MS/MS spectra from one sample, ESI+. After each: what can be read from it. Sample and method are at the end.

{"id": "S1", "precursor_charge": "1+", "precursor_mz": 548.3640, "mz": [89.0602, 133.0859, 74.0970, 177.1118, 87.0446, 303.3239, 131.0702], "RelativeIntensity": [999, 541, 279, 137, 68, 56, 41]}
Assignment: Ion formula C24H54NO12+; adduct and structure open. Likely class: Organooxygen compounds. (p = 0.94). Eluted at 3.5 min.

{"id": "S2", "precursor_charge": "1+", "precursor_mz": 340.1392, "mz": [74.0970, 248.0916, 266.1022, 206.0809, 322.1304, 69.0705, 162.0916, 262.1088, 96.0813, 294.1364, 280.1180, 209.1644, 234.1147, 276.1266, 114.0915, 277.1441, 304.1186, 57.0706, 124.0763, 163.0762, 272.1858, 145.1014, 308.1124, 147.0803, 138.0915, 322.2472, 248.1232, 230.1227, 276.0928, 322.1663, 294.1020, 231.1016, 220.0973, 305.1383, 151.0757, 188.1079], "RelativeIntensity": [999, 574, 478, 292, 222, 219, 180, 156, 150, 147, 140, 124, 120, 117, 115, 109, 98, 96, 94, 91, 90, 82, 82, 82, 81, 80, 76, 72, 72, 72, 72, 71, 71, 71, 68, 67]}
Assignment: C16H22NO7+; most likely C16H21NO7 as [M+H]+. No structure assigned. (p = 0.91). Eluted at 3.6 min.

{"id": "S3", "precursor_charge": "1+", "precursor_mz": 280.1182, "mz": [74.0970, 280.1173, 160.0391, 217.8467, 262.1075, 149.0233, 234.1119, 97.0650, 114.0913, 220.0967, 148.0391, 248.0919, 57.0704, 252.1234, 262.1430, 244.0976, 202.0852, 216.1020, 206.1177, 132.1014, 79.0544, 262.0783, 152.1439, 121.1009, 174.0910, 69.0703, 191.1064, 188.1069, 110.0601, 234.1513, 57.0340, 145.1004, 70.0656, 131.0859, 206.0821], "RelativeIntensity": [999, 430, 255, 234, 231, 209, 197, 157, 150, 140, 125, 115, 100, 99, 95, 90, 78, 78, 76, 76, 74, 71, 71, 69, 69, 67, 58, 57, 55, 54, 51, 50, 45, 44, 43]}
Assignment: C14H18NO5+; most likely C14H17NO5 as [M+H]+. No structure assigned. (p = 0.92). Eluted at 3.6 min.
Possible structures for C14H17NO5 [M+H]+ (probability): 2-(5-carboxypentylcarbamoyl)benzoic acid, O=C(O)CCCCCNC(=O)c1ccccc1C(=O)O: 13% | CCC(C)C(NC(=O)c1ccccc1C(=O)O)C(=O)O (in silico): 4% | other: 83%

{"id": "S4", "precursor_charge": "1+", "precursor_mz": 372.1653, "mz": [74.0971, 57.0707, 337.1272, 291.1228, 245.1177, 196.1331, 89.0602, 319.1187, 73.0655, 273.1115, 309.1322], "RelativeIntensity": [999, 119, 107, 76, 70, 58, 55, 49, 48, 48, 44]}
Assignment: Assigned ions: 319.1187 C17H19O6+, 291.1228 C16H19O5+, 245.1177 C15H17O3+, 196.1331 C11H18NO2+, 89.0602 C4H9O2+, 57.0707 C4H9+. Ion formula C17H26NO8+; adduct and structure open. (p = 0.95). Eluted at 3.7 min.

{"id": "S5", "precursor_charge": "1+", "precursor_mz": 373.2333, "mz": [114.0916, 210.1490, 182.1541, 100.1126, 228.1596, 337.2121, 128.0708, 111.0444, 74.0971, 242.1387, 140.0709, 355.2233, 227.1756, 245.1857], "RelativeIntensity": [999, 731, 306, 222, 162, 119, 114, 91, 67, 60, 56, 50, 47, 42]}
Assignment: Ion formula C18H33N2O6+; adduct and structure open. Likely class: Carboxylic acids and derivatives. (p = 1.00). Eluted at 3.9 min.

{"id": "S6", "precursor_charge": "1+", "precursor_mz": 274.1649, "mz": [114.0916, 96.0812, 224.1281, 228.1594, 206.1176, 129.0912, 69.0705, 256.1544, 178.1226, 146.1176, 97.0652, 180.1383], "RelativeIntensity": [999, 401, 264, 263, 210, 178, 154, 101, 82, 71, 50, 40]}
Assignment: Ion formula C13H24NO5+; adduct and structure open. Likely class: Fatty Acyls. (p = 1.00). Eluted at 4.2 min.

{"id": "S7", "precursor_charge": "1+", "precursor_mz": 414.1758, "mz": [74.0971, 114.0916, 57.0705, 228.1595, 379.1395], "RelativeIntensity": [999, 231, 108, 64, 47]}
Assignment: Ion formula C19H28NO9+; adduct and structure open. (p = 0.92). Eluted at 4.2 min.

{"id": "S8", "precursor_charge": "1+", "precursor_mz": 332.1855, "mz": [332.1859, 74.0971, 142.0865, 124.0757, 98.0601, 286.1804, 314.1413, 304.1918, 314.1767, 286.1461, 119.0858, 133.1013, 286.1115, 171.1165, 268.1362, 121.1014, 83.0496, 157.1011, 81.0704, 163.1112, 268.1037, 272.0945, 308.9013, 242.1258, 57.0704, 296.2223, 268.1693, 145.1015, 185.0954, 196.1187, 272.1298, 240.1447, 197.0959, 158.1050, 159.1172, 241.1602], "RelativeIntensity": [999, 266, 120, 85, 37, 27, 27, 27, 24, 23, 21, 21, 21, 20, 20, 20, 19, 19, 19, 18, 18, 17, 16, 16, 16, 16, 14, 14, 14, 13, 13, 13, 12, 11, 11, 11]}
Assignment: Ion formula C19H26NO4+; adduct and structure open. (p = 0.98). Eluted at 4.2 min.

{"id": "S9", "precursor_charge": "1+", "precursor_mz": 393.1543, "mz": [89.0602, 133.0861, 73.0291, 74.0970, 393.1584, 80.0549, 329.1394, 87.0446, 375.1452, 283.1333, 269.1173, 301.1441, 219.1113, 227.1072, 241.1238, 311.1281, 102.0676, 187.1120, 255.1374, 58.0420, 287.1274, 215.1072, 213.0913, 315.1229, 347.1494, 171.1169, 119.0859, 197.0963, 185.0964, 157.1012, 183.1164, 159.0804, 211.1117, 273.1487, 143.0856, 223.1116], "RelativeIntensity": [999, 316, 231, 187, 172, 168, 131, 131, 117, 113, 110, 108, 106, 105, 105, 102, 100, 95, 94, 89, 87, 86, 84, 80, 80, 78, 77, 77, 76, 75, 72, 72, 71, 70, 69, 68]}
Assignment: C20H25O8+; most likely C20H24O8 as [M+H]+. No structure assigned. (p = 0.92). Eluted at 4.4 min.

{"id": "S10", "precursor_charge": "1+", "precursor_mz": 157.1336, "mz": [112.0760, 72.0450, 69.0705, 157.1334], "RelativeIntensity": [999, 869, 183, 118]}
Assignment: C8H17N2O+; most likely C8H16N2O as [M+H]+. No structure assigned. (p = 0.96). Eluted at 4.6 min.
Possible structures for C8H16N2O [M+H]+ (probability): N,N-dimethylpiperidine-1-carboxamide, CN(C)C(=O)N1CCCCC1: 43% | other: 57%

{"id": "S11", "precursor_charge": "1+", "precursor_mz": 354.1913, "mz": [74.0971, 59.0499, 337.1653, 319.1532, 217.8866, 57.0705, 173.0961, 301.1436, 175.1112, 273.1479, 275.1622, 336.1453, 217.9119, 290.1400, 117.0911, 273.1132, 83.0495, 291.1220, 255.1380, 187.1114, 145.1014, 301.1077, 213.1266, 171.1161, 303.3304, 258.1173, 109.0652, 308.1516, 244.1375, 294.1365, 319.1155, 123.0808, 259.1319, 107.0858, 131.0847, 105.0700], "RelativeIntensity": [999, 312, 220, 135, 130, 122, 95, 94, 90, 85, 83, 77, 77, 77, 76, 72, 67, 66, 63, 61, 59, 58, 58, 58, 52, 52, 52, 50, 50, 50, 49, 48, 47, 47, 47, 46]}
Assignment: Ion formula C18H28NO6+; adduct and structure open. (p = 0.97). Eluted at 4.6 min.

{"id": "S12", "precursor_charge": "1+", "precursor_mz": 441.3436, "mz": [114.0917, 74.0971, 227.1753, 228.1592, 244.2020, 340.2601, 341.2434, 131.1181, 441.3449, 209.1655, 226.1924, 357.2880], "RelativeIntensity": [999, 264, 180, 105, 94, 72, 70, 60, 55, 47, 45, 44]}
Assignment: Peaks explained: 114.0917 C6H12NO+, 74.0971 C4H12N+. Best ion formula, uncertain: C23H45N4O4+. (p = 0.58). Eluted at 4.6 min.

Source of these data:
Source given for the study: environmental samples
MS platform: Q Exactive
Time: start (T0)
Method: LC-MS/MS positive mode, Q Exactive
Depth: 125m
Setting: shipboard incubation experiment
Material: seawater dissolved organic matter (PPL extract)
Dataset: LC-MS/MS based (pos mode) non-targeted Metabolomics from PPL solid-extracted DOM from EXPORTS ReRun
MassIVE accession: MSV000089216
